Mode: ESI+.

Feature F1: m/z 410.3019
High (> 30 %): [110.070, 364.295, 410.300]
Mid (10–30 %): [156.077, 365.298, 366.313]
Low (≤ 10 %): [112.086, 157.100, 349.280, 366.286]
Likely formula C22H39N3O4 ([M+H]+, ion C22H40N3O4+). Class: Carboxylic acids and derivatives. Retention time: 350 s.
Ranked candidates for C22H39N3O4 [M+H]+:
3-hydroxyhexadecanoyl histidine, CCCCCCCCCCCCCC(O)CC(=O)NC(Cc1cnc[nH]1)C(=O)O (in silico): 7%
CCCCCCCCCCCCCCC(O)C(=O)NC(Cc1cnc[nH]1)C(=O)O (in silico): 5%
none of these: 88%
Peak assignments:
110.070 C5H8N3+
156.077 C6H10N3O2+
157.100 C12H13+
349.280 C21H37N2O2+
364.295 C21H38N3O2+
366.313 C21H40N3O2+
410.300 C22H40N3O4+ precursor

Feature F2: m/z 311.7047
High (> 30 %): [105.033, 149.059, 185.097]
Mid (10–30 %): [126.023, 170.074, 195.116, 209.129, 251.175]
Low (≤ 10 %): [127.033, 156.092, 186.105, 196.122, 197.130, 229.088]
Unknown. Retention time: 392 s.

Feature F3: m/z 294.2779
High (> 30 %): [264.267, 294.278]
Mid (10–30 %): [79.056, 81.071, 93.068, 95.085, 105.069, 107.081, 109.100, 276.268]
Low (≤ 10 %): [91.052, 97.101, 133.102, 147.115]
Level 4: C19H36NO+. Retention time: 395 s.
Peak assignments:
81.071 C6H9+
93.068 C7H9+
95.085 C7H11+
97.101 C7H13+
105.069 C8H9+
109.100 C8H13+
133.102 C10H13+
147.115 C11H15+
264.267 C18H34N+
276.268 C19H34N+
294.278 C19H36NO+ precursor

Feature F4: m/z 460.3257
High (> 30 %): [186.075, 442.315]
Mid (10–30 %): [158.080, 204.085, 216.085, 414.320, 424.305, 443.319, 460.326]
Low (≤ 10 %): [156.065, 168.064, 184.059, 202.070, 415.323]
The ion is C24H46NO7+. Retention time: 411 s.
Peak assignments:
156.065 C7H10NO3+
158.080 C7H12NO3+
168.064 C8H10NO3+
184.059 C8H10NO4+
186.075 C8H12NO4+
202.070 C8H12NO5+
204.085 C8H14NO5+
216.085 C9H14NO5+
414.320 C23H44NO5+
424.305 C24H42NO5+
442.315 C24H44NO6+
460.326 C24H46NO7+ precursor

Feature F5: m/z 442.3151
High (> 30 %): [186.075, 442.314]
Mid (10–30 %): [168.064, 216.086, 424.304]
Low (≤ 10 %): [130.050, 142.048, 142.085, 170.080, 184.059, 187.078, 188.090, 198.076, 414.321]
Best ion formula, uncertain: C24H44NO6+. Co-elutes with F4, which gives this ion as a fragment: possibly formed in the source. Retention time: 411 s.
Peak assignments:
130.050 C5H8NO3+
142.048 C6H8NO3+
142.085 C7H12NO2+
168.064 C8H10NO3+
170.080 C8H12NO3+
184.059 C8H10NO4+
186.075 C8H12NO4+
188.090 C8H14NO4+
198.076 C9H12NO4+
216.086 C9H14NO5+
414.321 C23H44NO5+
424.304 C24H42NO5+
442.314 C24H44NO6+ precursor

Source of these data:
Source given for the study: food metagenome
MS platform: maXis
Method: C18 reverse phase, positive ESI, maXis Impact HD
Extract: ethanol-water
Material: food
Dataset: GFOP - Food - Plate1-26;28
